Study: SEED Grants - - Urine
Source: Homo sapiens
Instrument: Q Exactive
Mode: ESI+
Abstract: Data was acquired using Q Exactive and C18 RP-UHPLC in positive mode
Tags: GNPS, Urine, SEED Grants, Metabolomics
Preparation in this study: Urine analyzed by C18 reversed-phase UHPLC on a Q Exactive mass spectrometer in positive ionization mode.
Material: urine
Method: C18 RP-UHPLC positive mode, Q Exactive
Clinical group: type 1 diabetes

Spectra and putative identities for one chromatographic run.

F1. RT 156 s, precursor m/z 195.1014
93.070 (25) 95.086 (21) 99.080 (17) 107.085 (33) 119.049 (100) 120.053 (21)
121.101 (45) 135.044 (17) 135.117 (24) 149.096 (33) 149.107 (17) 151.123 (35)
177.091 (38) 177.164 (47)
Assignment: C11H15O3+; most likely C11H14O3 as [M+H]+. No structure assigned. Confidence 0.99.
Fragment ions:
- 93.070 C7H9+
- 95.086 C7H11+
- 99.080 C6H11O+ loss of C5H4O2
- 107.085 C8H11+ loss of C3H4O3
- 119.049 C8H7O+ loss of C3H8O2
- 121.101 C9H13+ loss of C2H2O3
- 135.044 C8H7O2+ loss of C3H8O
- 149.096 C10H13O+ loss of CH2O2
- 177.091 C11H13O2+ loss of H2O

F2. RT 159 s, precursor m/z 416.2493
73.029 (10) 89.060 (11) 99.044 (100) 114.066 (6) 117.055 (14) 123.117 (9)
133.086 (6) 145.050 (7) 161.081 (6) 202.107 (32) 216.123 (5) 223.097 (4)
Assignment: Composition C17H38NO10+; not identified further. Confidence 0.94.
Fragment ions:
- 73.029 C3H5O2+
- 89.060 C4H9O2+
- 99.044 C5H7O2+
- 117.055 C5H9O3+
- 123.117 C9H15+
- 133.086 C6H13O3+
- 145.050 C6H9O4+
- 161.081 C7H13O4+
- 202.107 C9H16NO4+
- 216.123 C10H18NO4+
- 223.097 C12H15O4+

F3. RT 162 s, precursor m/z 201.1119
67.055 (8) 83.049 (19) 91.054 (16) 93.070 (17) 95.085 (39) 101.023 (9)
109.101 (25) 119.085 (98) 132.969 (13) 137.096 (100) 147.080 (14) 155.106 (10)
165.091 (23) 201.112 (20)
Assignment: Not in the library, but it fragments like Azelaic acid (O=C(O)CCCCCCCC(=O)O) offset by +12.0000 = +C. So [M+H]+ of C10H16O4. Treat the relationship as a lead only.
Fragment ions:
- 67.055 C5H7+
- 83.049 C5H7O+
- 91.054 C7H7+
- 93.070 C7H9+
- 95.085 C7H11+
- 109.101 C8H13+ loss of C2H4O4
- 119.085 C9H11+ loss of CH6O4
- 137.096 C9H13O+ loss of CH2O2 + H2O
- 147.080 C10H11O+ loss of 3 H2O
- 155.106 C9H15O2+ loss of CH2O2
- 165.091 C10H13O2+ loss of 2 H2O
- 201.112 C10H17O4+ precursor

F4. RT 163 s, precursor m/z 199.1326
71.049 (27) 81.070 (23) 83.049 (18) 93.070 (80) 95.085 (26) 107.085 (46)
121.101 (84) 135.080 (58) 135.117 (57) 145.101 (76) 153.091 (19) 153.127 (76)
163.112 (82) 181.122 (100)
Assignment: C11H19O3+; most likely C11H18O3 as [M+H]+. No structure assigned. Confidence 0.84.
Fragment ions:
- 71.049 C4H7O+
- 81.070 C6H9+
- 83.049 C5H7O+
- 93.070 C7H9+
- 95.085 C7H11+
- 107.085 C8H11+ loss of C3H8O3
- 121.101 C9H13+ loss of C2H6O3
- 135.080 C9H11O+ loss of C2H8O2
- 135.117 C10H15+ loss of CH2O2 + H2O
- 145.101 C11H13+ loss of 3 H2O
- 153.091 C9H13O2+ loss of C2H6O
- 153.127 C10H17O+ loss of CH2O2
- 163.112 C11H15O+ loss of 2 H2O
- 181.122 C11H17O2+ loss of H2O

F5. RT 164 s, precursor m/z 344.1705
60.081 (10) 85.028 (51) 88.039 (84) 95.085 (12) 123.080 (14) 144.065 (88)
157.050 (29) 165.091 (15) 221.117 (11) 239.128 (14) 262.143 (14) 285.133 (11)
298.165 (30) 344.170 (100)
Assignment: C16H26NO7+; most likely C16H25NO7 as [M+H]+. No structure assigned. Likely class: Carboxylic acids and derivatives. Confidence 0.88.
Fragment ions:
- 60.081 C3H10N+
- 85.028 C4H5O2+
- 88.039 C3H6NO2+
- 95.085 C7H11+
- 123.080 C8H11O+
- 144.065 C6H10NO3+
- 157.050 C7H9O4+
- 165.091 C10H13O2+
- 221.117 C13H17O3+
- 239.128 C13H19O4+
- 262.143 C15H20NO3+ loss of CH6O4
- 285.133 C14H21O6+ loss of C2H5NO
- 298.165 C15H24NO5+ loss of CH2O2
- 344.170 C16H26NO7+ precursor

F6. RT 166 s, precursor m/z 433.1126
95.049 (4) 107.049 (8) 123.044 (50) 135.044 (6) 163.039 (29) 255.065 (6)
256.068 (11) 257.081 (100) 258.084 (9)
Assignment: Composition C21H21O10+; not identified further. Confidence 1.00.
Fragment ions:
- 95.049 C6H7O+
- 107.049 C7H7O+
- 123.044 C7H7O2+
- 135.044 C8H7O2+
- 163.039 C9H7O3+
- 255.065 C15H11O4+
- 257.081 C15H13O4+

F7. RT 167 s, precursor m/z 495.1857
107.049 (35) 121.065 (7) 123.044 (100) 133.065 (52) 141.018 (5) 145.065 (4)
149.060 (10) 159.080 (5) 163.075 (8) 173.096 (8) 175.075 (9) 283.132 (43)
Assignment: C24H31O11+; most likely C24H30O11 as [M+H]+. No structure assigned. Likely class: Lignan glycosides. Confidence 1.00.
Fragment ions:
- 107.049 C7H7O+
- 121.065 C8H9O+
- 123.044 C7H7O2+
- 133.065 C9H9O+
- 141.018 C6H5O4+
- 145.065 C10H9O+
- 149.060 C9H9O2+
- 159.080 C11H11O+
- 163.075 C10H11O2+
- 173.096 C12H13O+
- 175.075 C11H11O2+
- 283.132 C18H19O3+

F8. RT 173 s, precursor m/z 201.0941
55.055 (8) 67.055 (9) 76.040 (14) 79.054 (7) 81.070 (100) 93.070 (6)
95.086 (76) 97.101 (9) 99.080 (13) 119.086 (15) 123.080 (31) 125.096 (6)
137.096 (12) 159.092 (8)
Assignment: Composition C10H17O2S+; not identified further. Confidence 0.96.
Fragment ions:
- 55.055 C4H7+
- 67.055 C5H7+
- 79.054 C6H7+
- 81.070 C6H9+
- 93.070 C7H9+
- 95.086 C7H11+
- 97.101 C7H13+
- 99.080 C6H11O+
- 119.086 C9H11+ loss of CH6O2S
- 123.080 C8H11O+ loss of C2H6OS
- 125.096 C8H13O+ loss of C2H4OS
- 137.096 C9H13O+ loss of CH4OS

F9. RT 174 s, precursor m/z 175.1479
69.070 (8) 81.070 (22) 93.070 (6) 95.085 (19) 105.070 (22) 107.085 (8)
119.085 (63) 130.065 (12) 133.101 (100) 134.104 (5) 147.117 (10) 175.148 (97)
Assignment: Composition C13H19+; not identified further. Confidence 1.00.
Fragment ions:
- 69.070 C5H9+
- 81.070 C6H9+ loss of C7H10
- 93.070 C7H9+ loss of C6H10
- 95.085 C7H11+ loss of C6H8
- 105.070 C8H9+ loss of C5H10
- 107.085 C8H11+ loss of C5H8
- 119.085 C9H11+ loss of C4H8
- 133.101 C10H13+ loss of C3H6
- 147.117 C11H15+ loss of C2H4
- 175.148 C13H19+ precursor
Ranked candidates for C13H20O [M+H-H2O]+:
- 0.12 2,5,5-trimethyl-1,3,6,7-tetrahydronaphthalen-2-ol, CC1(O)CC=C2C(=CCCC2(C)C)C1
- 0.03 CC1=CC2=CC(O)CC(C)(C)C2CC1 (in silico)
- 0.85 other

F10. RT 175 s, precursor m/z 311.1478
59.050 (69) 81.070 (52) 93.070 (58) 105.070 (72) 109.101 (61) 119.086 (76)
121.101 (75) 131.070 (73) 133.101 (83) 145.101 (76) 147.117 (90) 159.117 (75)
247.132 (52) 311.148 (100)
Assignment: Precursor ion composition C16H23O6+; no structure assigned.
Fragment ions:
- 59.050 C3H7O+
- 81.070 C6H9+
- 93.070 C7H9+
- 105.070 C8H9+
- 109.101 C8H13+
- 119.086 C9H11+
- 121.101 C9H13+
- 131.070 C6H11O3+
- 133.101 C10H13+
- 145.101 C11H13+
- 147.117 C11H15+
- 159.117 C12H15+
- 247.132 C15H19O3+ loss of CH2O2 + H2O
- 311.148 C16H23O6+ precursor

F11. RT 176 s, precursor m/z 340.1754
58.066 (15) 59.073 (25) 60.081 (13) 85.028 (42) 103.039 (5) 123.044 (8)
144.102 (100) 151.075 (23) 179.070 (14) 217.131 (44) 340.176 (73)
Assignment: C17H26NO6+; most likely C17H25NO6 as [M+H]+. No structure assigned. Confidence 0.93.
Fragment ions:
- 58.066 C3H8N+
- 60.081 C3H10N+
- 85.028 C4H5O2+
- 103.039 C4H7O3+
- 123.044 C7H7O2+
- 144.102 C7H14NO2+
- 151.075 C9H11O2+
- 179.070 C10H11O3+
- 340.176 C17H26NO6+ precursor
Ranked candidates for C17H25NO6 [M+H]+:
- 0.13 COc1ccc(OC(C)C(=O)OC(CC(=O)[O-])C[N+](C)(C)C)cc1 (in silico)
- 0.87 other

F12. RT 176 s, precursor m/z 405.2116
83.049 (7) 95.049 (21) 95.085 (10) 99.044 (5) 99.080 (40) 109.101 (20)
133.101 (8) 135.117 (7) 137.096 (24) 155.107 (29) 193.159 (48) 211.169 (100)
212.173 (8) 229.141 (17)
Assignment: Tentative composition C19H33O9+. Another ion of the same compound would help confirm this. Confidence 0.63.
Fragment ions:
- 83.049 C5H7O+
- 95.049 C6H7O+
- 95.085 C7H11+
- 99.044 C5H7O2+
- 99.080 C6H11O+
- 109.101 C8H13+
- 133.101 C10H13+
- 135.117 C10H15+
- 137.096 C9H13O+
- 155.107 C9H15O2+
- 193.159 C13H21O+
- 211.169 C13H23O2+

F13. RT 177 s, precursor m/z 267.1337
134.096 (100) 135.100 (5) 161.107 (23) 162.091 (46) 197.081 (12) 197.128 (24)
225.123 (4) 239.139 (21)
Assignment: C13H19N2O4+; most likely C13H18N2O4 as [M+H]+. No structure assigned. Likely class: Carboxylic acids and derivatives. Confidence 0.91.
Fragment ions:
- 134.096 C9H12N+
- 161.107 C10H13N2+
- 162.091 C10H12NO+
- 197.081 C10H13O4+ loss of C3H6N2
- 197.128 C10H17N2O2+ loss of C3H2O2
- 225.123 C11H17N2O3+ loss of C2H2O
- 239.139 C12H19N2O3+ loss of CO
Ranked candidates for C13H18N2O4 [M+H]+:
- 0.19 CC(=O)NC(CCCCn1cccc1C=O)C(=O)O (in silico)
- 0.81 other

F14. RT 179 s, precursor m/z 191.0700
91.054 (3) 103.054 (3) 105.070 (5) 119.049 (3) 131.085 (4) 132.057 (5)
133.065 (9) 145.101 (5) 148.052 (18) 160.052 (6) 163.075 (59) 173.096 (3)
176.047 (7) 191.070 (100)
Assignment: Neutral formula C11H12O4 ([M+H-H2O]+); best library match 3,4-Dimethoxycinnamic acid, SMILES C(=Cc1ccc(OC)c(OC)c1)C(=O)O.
Fragment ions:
- 103.054 C8H7+ loss of C3H4O3
- 105.070 C8H9+ loss of C3H2O3
- 119.049 C8H7O+ loss of C3H4O2
- 133.065 C9H9O+ loss of C2H2O2
- 148.052 C9H8O2+•
- 163.075 C10H11O2+ loss of CO
- 176.047 C10H8O3+•
- 191.070 C11H11O3+ precursor

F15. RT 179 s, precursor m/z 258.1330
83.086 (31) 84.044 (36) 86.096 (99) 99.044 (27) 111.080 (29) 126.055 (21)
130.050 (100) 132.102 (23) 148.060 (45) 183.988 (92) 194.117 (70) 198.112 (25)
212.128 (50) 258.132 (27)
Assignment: C12H20NO5+; most likely C12H19NO5 as [M+H]+. No structure assigned. Confidence 0.95.
Fragment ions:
- 83.086 C6H11+
- 84.044 C4H6NO+
- 86.096 C5H12N+
- 99.044 C5H7O2+
- 111.080 C7H11O+
- 126.055 C6H8NO2+
- 130.050 C5H8NO3+
- 132.102 C6H14NO2+
- 148.060 C5H10NO4+
- 194.117 C11H16NO2+ loss of CH2O2 + H2O
- 198.112 C10H16NO3+ loss of C2H4O2
- 212.128 C11H18NO3+ loss of CH2O2
- 258.132 C12H20NO5+ precursor
Ranked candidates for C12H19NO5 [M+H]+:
- 0.18 2-[[(E)-hept-2-enoyl]amino]pentanedioic acid, CCCCC=CC(=O)NC(CCC(=O)O)C(=O)O
- 0.03 CCC(C)C(NC(=O)CC=CCC(=O)O)C(=O)O (in silico)
- 0.79 other

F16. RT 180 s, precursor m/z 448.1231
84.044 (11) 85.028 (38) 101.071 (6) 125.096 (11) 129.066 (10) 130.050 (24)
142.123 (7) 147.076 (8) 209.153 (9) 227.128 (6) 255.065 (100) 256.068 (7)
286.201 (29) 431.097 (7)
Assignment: Composition C21H22NO10+; not identified further. Confidence 0.97.
Fragment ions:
- 85.028 C4H5O2+
- 125.096 C8H13O+
- 255.065 C15H11O4+
- 431.097 C21H19O10+ loss of NH3

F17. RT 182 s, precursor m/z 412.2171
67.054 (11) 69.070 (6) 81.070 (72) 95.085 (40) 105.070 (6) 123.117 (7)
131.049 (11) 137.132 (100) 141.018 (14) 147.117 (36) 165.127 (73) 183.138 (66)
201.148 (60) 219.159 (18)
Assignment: C17H34NO10+; most likely C17H30O10 as [M+NH4]+. No structure assigned. Confidence 0.99.
Fragment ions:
- 67.054 C5H7+
- 69.070 C5H9+
- 81.070 C6H9+
- 95.085 C7H11+
- 105.070 C8H9+
- 123.117 C9H15+
- 131.049 C9H7O+
- 137.132 C10H17+
- 141.018 C6H5O4+
- 147.117 C11H15+
- 165.127 C11H17O+
- 183.138 C11H19O2+
- 201.148 C11H21O3+
- 219.159 C11H23O4+

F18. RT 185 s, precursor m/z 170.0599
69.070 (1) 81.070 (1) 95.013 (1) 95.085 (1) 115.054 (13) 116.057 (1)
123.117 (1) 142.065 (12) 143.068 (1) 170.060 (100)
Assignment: Composition C11H8NO+; not identified further. Confidence 1.00.
Fragment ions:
- 115.054 C9H7+ loss of C2HNO
- 142.065 C10H8N+ loss of CO
- 170.060 C11H8NO+ precursor
Ranked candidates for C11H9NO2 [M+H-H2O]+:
- 0.30 Indoleacrylic acid, O=C(O)C=Cc1c[nH]c2ccccc12
- 0.04 3-amino-2-naphthoic acid, Nc1cc2ccccc2cc1C(=O)O
- 0.66 other

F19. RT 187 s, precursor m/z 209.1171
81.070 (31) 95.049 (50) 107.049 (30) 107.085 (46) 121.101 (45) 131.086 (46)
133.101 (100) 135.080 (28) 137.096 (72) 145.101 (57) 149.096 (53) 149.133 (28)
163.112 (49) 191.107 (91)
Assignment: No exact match. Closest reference: FA 18:2;O3 ([M+H-2H2O]+ 293.2111), shifted by -84.0939 (-C6H12). Ion formula C12H17O3+. Treat the relationship as a lead only.
Fragment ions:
- 81.070 C6H9+
- 95.049 C6H7O+
- 107.049 C7H7O+
- 107.085 C8H11+
- 121.101 C9H13+ loss of C3H4O3
- 131.086 C10H11+ loss of C2H6O3
- 133.101 C10H13+ loss of C2H4O3
- 135.080 C9H11O+ loss of C3H6O2
- 137.096 C9H13O+ loss of C3H4O2
- 145.101 C11H13+ loss of CH2O2 + H2O
- 149.096 C10H13O+ loss of C2H4O2
- 163.112 C11H15O+ loss of CH2O2
- 191.107 C12H15O2+ loss of H2O

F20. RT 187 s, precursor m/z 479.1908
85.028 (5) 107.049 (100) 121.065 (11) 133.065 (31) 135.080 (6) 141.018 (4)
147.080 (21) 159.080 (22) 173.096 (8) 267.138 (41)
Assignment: C24H31O10+; most likely C24H30O10 as [M+H]+. No structure assigned. Likely class: Lignan glycosides. Confidence 0.96.
Fragment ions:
- 85.028 C4H5O2+
- 107.049 C7H7O+
- 121.065 C8H9O+
- 133.065 C9H9O+
- 135.080 C9H11O+
- 141.018 C6H5O4+
- 147.080 C10H11O+
- 159.080 C11H11O+
- 173.096 C12H13O+
- 267.138 C18H19O2+
Ranked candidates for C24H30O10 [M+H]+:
- 0.11 Enterodiol glucuronide, O=C(O)C1OC(Oc2cccc(CC(CO)C(CO)Cc3cccc(O)c3)c2)C(O)C(O)C1O
- 0.89 other

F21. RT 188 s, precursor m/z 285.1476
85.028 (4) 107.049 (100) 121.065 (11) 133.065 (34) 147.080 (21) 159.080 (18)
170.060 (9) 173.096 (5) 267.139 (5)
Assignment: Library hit: Enterodiol; C18H22O4; [M+H-H2O]+; OCC(Cc1cccc(O)c1)C(CO)Cc1cccc(O)c1.
Fragment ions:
- 107.049 C7H7O+
- 121.065 C8H9O+
- 133.065 C9H9O+
- 147.080 C10H11O+
- 159.080 C11H11O+
- 173.096 C12H13O+
- 267.139 C18H19O2+ loss of H2O

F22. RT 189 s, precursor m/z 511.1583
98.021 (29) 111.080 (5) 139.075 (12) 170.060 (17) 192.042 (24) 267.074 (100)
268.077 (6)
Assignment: Composition C26H24N4NaO6+; not identified further. Confidence 0.92.
Fragment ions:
- 98.021 C2H5NNaO2+
- 111.080 C7H11O+
- 139.075 C8H11O2+
- 170.060 C11H8NO+
- 192.042 C11H7NNaO+
- 267.074 C13H12N2NaO3+

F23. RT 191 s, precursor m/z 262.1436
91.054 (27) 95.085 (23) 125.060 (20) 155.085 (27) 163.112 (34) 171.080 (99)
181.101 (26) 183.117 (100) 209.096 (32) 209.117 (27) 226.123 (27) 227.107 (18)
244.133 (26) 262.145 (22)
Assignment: Composition C15H20NO3+; not identified further. Confidence 0.99.
Fragment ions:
- 91.054 C7H7+
- 95.085 C7H11+
- 125.060 C7H9O2+
- 155.085 C12H11+
- 163.112 C11H15O+ loss of C4H5NO2
- 171.080 C12H11O+ loss of C3H9NO2
- 181.101 C14H13+ loss of CH7NO3
- 183.117 C14H15+ loss of CH5NO3
- 209.096 C15H13O+ loss of 2 H2O + NH3
- 209.117 C12H17O3+ loss of C3H3N
- 226.123 C15H16NO+ loss of 2 H2O
- 227.107 C15H15O2+ loss of H2O + NH3
- 244.133 C15H18NO2+ loss of H2O
- 262.145 C15H20NO3+ precursor

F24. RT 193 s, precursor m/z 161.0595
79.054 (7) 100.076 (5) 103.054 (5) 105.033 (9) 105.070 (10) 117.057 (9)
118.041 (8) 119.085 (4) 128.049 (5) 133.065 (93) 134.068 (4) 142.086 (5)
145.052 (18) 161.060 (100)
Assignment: Composition C10H9O2+; not identified further. Confidence 1.00.
Fragment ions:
- 79.054 C6H7+ loss of C4H2O2
- 103.054 C8H7+ loss of C2H2O2
- 105.033 C7H5O+ loss of C3H4O
- 105.070 C8H9+ loss of C2O2
- 133.065 C9H9O+ loss of CO
- 161.060 C10H9O2+ precursor
Ranked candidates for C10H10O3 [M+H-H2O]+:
- 0.28 4-Methoxycinnamic acid, COc1ccc(C=CC(=O)O)cc1
- 0.04 Methyl 4-hydroxycinnamate, COC(=O)C=Cc1ccc(O)cc1
- 0.68 other

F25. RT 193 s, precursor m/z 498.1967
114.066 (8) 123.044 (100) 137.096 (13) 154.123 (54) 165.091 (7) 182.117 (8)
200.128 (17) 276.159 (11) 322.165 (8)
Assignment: C23H32NO11+; most likely C23H31NO11 as [M+H]+. No structure assigned. Likely class: Organooxygen compounds. Confidence 0.97.
Fragment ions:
- 123.044 C7H7O2+
- 137.096 C9H13O+
- 154.123 C9H16NO+
- 165.091 C10H13O2+
- 182.117 C10H16NO2+
- 200.128 C10H18NO3+
- 276.159 C16H22NO3+
- 322.165 C17H24NO5+

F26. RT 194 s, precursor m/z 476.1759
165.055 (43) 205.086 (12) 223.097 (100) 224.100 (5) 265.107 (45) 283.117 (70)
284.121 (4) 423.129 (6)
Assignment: C20H30NO12+; most likely C20H26O12 as [M+NH4]+. No structure assigned. Confidence 0.99.
Fragment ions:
- 165.055 C9H9O3+
- 205.086 C12H13O3+
- 223.097 C12H15O4+
- 265.107 C14H17O5+
- 283.117 C14H19O6+
- 423.129 C20H23O10+ loss of 2 H2O + NH3

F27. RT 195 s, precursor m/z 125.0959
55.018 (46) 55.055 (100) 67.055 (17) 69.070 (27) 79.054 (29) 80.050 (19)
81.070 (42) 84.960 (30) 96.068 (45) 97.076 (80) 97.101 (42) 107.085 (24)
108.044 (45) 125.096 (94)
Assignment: Composition C8H13O+; not identified further. Confidence 1.00.
Fragment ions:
- 55.018 C3H3O+ loss of C5H10
- 55.055 C4H7+ loss of C4H6O
- 67.055 C5H7+ loss of C3H6O
- 69.070 C5H9+ loss of C3H4O
- 79.054 C6H7+ loss of C2H6O
- 81.070 C6H9+ loss of C2H4O
- 97.101 C7H13+ loss of CO
- 107.085 C8H11+ loss of H2O
- 125.096 C8H13O+ precursor

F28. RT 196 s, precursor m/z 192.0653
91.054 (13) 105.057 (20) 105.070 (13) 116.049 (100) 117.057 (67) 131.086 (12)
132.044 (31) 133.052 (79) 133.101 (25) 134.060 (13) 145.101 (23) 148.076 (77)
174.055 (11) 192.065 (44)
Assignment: C10H10NO3+; most likely C10H9NO3 as [M+H]+. No structure assigned. Likely class: Indoles and derivatives. Confidence 0.98.
Fragment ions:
- 91.054 C7H7+
- 105.057 C7H7N+•
- 105.070 C8H9+ loss of C2HNO3
- 116.049 C8H6N+ loss of C2H4O3
- 117.057 C8H7N+•
- 132.044 C8H6NO+ loss of C2H4O2
- 133.052 C8H7NO+•
- 134.060 C8H8NO+ loss of C2H2O2
- 148.076 C9H10NO+ loss of CO2
- 174.055 C10H8NO2+ loss of H2O
- 192.065 C10H10NO3+ precursor
Ranked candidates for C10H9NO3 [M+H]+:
- 0.43 1-Methoxyindole-3-carboxylic acid, COn1cc(C(=O)O)c2ccccc21
- 0.03 2-methoxyindole-1-carboxylic acid, COc1cc2ccccc2n1C(=O)O
- 0.54 other

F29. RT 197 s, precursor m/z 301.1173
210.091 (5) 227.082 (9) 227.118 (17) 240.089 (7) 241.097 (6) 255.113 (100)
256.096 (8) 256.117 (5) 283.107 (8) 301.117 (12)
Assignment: C16H17N2O4+; most likely C16H16N2O4 as [M+H]+. No structure assigned. Confidence 0.81.
Fragment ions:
- 210.091 C14H12NO+ loss of C2H5NO3
- 227.082 C13H11N2O2+ loss of C3H6O2
- 227.118 C14H15N2O+ loss of C2H2O3
- 241.097 C14H13N2O2+ loss of C2H4O2
- 255.113 C15H15N2O2+ loss of CH2O2
- 256.096 C15H14NO3+ loss of CH3NO
- 283.107 C16H15N2O3+ loss of H2O
- 301.117 C16H17N2O4+ precursor
Ranked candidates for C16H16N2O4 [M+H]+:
- 0.05 C=CC1=C(C)C(=CC2=C(C)C(=CCC(=O)O)C(=O)N2)NC1=O (in silico)
- 0.05 C=CC1=C(C)C(=O)NC1=CC1=C(C)C(=CCC(=O)O)C(=O)N1 (in silico)
- 0.90 other

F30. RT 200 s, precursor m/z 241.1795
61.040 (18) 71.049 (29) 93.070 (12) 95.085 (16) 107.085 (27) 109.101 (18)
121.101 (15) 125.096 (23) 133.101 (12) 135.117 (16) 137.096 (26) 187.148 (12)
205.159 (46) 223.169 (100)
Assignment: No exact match. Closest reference: FA 18:2;O ([M+H]+ 297.2424), shifted by -56.0626 (-C4H8). Ion C14H25O3+, neutral C14H24O3. The link is tentative.
Fragment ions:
- 71.049 C4H7O+
- 93.070 C7H9+
- 95.085 C7H11+
- 107.085 C8H11+
- 109.101 C8H13+
- 121.101 C9H13+
- 125.096 C8H13O+
- 135.117 C10H15+
- 187.148 C14H19+ loss of 3 H2O
- 205.159 C14H21O+ loss of 2 H2O
- 223.169 C14H23O2+ loss of H2O

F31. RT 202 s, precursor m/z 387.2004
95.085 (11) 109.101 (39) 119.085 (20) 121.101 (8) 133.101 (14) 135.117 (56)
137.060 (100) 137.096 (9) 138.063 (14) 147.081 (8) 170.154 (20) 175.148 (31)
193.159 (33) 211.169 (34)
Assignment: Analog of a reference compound (CC1=C(CCC(C)OC2OC(CO)C(O)C(O)C2O)C(C)(C)CC(=O)C1); mass difference +13.9793, +O -H2. So [M+H]+ of C19H30O8. Suggests CH2 oxidized to a carbonyl. The scaffold is a hypothesis.
Fragment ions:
- 95.085 C7H11+
- 109.101 C8H13+
- 119.085 C9H11+
- 121.101 C9H13+
- 133.101 C10H13+
- 135.117 C10H15+
- 137.060 C8H9O2+
- 137.096 C9H13O+
- 147.081 C10H11O+
- 175.148 C13H19+
- 193.159 C13H21O+
- 211.169 C13H23O2+

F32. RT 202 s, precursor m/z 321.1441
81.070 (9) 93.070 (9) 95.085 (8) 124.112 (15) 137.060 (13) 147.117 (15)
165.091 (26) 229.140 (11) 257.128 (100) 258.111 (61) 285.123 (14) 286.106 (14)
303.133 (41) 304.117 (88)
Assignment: Composition C16H21N2O5+; not identified further. Confidence 0.97.
Fragment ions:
- 81.070 C6H9+
- 93.070 C7H9+
- 95.085 C7H11+
- 124.112 C8H14N+
- 137.060 C8H9O2+
- 147.117 C11H15+
- 165.091 C10H13O2+
- 257.128 C15H17N2O2+ loss of CH2O2 + H2O
- 258.111 C15H16NO3+ loss of CH5NO2
- 285.123 C16H17N2O3+ loss of 2 H2O
- 286.106 C16H16NO4+ loss of H2O + NH3
- 303.133 C16H19N2O4+ loss of H2O
- 304.117 C16H18NO5+ loss of NH3

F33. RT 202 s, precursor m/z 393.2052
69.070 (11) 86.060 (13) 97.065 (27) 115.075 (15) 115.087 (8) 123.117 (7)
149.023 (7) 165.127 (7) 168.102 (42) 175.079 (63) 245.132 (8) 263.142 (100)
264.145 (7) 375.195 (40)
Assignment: C17H33N2O6S+; most likely C17H32N2O6S as [M+H]+. No structure assigned. Confidence 0.99.
Fragment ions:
- 69.070 C5H9+
- 86.060 C4H8NO+
- 97.065 C6H9O+
- 115.075 C6H11O2+
- 115.087 C5H11N2O+
- 123.117 C9H15+
- 149.023 C8H5O3+
- 165.127 C11H17O+
- 168.102 C9H14NO2+
- 175.079 C8H15O2S+
- 245.132 C11H21N2O2S+
- 263.142 C11H23N2O3S+
- 375.195 C17H31N2O5S+ loss of H2O
